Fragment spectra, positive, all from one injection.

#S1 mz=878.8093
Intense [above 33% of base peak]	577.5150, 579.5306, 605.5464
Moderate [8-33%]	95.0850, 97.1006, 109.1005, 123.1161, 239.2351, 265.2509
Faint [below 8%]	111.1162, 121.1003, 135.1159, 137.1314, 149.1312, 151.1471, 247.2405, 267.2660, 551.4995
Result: Level 3: TG 52:1 | C55H104O6 | [M+NH4]+. Only the total of carbons and double bonds is known. Retention 71.6 min.
Annotated peaks: 95.0850 C7H11+ | 97.1006 C7H13+ | 109.1005 C8H13+ | 111.1162 C8H15+ | 121.1003 C9H13+ | 123.1161 C9H15+ | 135.1159 C10H15+ | 137.1314 C10H17+ | 149.1312 C11H17+ | 239.2351 C16H31O+ | 247.2405 C18H31+ | 265.2509 C18H33O+ | 267.2660 C18H35O+ | 551.4995 C35H67O4+ | 577.5150 C37H69O4+ | 579.5306 C37H71O4+ | 605.5464 C39H73O4+

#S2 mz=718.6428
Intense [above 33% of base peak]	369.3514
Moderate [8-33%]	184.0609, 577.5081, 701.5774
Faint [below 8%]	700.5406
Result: CE 22:4, C49H80O2, [M+NH4]+; cholesteryl ester by its class-specific fragments. Retention 72.2 min.
Annotated peaks: 369.3514 C27H45+

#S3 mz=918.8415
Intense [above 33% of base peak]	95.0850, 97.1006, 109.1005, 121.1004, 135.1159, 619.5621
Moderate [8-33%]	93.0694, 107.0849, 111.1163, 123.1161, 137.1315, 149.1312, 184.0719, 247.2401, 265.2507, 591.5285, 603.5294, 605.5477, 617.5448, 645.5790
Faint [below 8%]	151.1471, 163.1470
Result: [M+NH4]+ of TG 55:2, C58H108O6 (rule-based lipid annotation). Only the total of carbons and double bonds is known. Retention 71.8 min.
Annotated peaks: 93.0694 C7H9+ | 95.0850 C7H11+ | 97.1006 C7H13+ | 107.0849 C8H11+ | 109.1005 C8H13+ | 111.1163 C8H15+ | 121.1004 C9H13+ | 123.1161 C9H15+ | 135.1159 C10H15+ | 137.1315 C10H17+ | 149.1312 C11H17+ | 151.1471 C11H19+ | 163.1470 C12H19+ | 247.2401 C18H31+ | 265.2507 C18H33O+ | 591.5285 C38H71O4+ | 603.5294 C39H71O4+ | 605.5477 C39H73O4+ | 617.5448 C40H73O4+ | 619.5621 C40H75O4+ | 645.5790 C42H77O4+

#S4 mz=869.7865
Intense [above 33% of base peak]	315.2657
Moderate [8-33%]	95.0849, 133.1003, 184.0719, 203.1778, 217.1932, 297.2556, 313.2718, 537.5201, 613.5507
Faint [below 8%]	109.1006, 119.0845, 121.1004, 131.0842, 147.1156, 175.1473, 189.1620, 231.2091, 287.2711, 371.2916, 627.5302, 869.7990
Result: Likely formula C57H104O5 ([M+H]+, ion C57H105O5+). Class: Glycerolipids. (p = 0.95). Retention 71.8 min.
Annotated peaks: 95.0849 C7H11+ | 109.1006 C8H13+ | 119.0845 C9H11+ | 121.1004 C9H13+ | 131.0842 C10H11+ | 133.1003 C10H13+ | 147.1156 C11H15+ | 175.1473 C13H19+ | 184.0719 C9H12O4+• | 189.1620 C14H21+ | 203.1778 C15H23+ | 217.1932 C16H25+ | 231.2091 C17H27+ | 287.2711 C21H35+ | 297.2556 C22H33+ | 313.2718 C19H37O3+ | 315.2657 C22H35O+ | 371.2916 C25H39O2+ | 537.5201 C35H69O3+ | 613.5507 C41H73O3+ | 627.5302 C41H71O4+ | 869.7990 C57H105O5+ (precursor)

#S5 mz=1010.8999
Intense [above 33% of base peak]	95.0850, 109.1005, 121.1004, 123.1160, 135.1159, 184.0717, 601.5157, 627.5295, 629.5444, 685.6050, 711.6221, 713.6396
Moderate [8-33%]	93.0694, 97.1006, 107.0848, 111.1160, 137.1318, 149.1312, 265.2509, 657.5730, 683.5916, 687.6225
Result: [M+NH4]+ of TG 62:5, C65H116O6 (rule-based lipid annotation). Retention 72.3 min.
Annotated peaks: 93.0694 C7H9+ | 95.0850 C7H11+ | 97.1006 C7H13+ | 107.0848 C8H11+ | 109.1005 C8H13+ | 111.1160 C8H15+ | 121.1004 C9H13+ | 123.1160 C9H15+ | 135.1159 C10H15+ | 137.1318 C10H17+ | 149.1312 C11H17+ | 265.2509 C18H33O+ | 601.5157 C39H69O4+ | 627.5295 C41H71O4+ | 629.5444 C41H73O4+ | 683.5916 C45H79O4+ | 685.6050 C45H81O4+ | 687.6225 C45H83O4+ | 711.6221 C47H83O4+ | 713.6396 C47H85O4+

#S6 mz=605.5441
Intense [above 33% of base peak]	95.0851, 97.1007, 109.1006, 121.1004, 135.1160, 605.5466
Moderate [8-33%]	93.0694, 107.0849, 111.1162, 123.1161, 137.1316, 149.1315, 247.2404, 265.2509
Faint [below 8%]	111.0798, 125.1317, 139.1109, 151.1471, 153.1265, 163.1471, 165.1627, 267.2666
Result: Ion formula C39H73O4+; adduct and structure open. Class: Glycerolipids. (p = 0.96). Retention 71.4 min.
Annotated peaks: 93.0694 C7H9+ | 95.0851 C7H11+ | 97.1007 C7H13+ | 107.0849 C8H11+ | 109.1006 C8H13+ | 111.1162 C8H15+ | 121.1004 C9H13+ | 123.1161 C9H15+ | 135.1160 C10H15+ | 137.1316 C10H17+ | 149.1315 C11H17+ | 151.1471 C11H19+ | 163.1471 C12H19+ | 165.1627 C12H21+ | 247.2404 C18H31+ | 265.2509 C18H33O+ | 267.2666 C18H35O+ | 605.5466 C39H73O4+ (precursor)

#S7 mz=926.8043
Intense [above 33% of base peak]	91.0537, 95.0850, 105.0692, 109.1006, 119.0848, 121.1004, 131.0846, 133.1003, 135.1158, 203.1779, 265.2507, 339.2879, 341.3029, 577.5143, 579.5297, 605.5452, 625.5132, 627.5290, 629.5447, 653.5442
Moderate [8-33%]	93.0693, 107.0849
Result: Lipid: TG 56:5 (C59H104O6, [M+NH4]+). Sum composition; the individual chains are not resolved. Retention 72.4 min.
Annotated peaks: 91.0537 C7H7+ | 93.0693 C7H9+ | 95.0850 C7H11+ | 105.0692 C8H9+ | 107.0849 C8H11+ | 109.1006 C8H13+ | 119.0848 C9H11+ | 121.1004 C9H13+ | 131.0846 C10H11+ | 133.1003 C10H13+ | 135.1158 C10H15+ | 203.1779 C15H23+ | 265.2507 C18H33O+ | 339.2879 C21H39O3+ | 341.3029 C21H41O3+ | 577.5143 C37H69O4+ | 579.5297 C37H71O4+ | 605.5452 C39H73O4+ | 625.5132 C41H69O4+ | 627.5290 C41H71O4+ | 629.5447 C41H73O4+ | 653.5442 C43H73O4+

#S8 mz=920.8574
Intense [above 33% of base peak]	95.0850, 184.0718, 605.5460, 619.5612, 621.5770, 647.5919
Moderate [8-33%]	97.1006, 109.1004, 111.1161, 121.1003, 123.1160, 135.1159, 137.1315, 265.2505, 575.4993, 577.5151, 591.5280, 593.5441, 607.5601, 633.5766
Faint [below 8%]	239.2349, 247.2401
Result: triacylglycerol; TG 55:1; C58H110O6; [M+NH4]+. Retention 72.4 min.
Annotated peaks: 95.0850 C7H11+ | 97.1006 C7H13+ | 109.1004 C8H13+ | 111.1161 C8H15+ | 121.1003 C9H13+ | 123.1160 C9H15+ | 135.1159 C10H15+ | 137.1315 C10H17+ | 239.2349 C16H31O+ | 247.2401 C18H31+ | 265.2505 C18H33O+ | 577.5151 C37H69O4+ | 591.5280 C38H71O4+ | 593.5441 C38H73O4+ | 605.5460 C39H73O4+ | 607.5601 C39H75O4+ | 619.5612 C40H75O4+ | 621.5770 C40H77O4+ | 633.5766 C41H77O4+ | 647.5919 C42H79O4+

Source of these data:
Source: Mus musculus
Preparation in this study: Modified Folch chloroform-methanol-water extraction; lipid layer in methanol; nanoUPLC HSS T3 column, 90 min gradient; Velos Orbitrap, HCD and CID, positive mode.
Sample metadata: material: lung; method: LC-MS/MS lipidomics, HSS T3 column, Velos Orbitrap, positive mode; strain: C57BL/6J
Project: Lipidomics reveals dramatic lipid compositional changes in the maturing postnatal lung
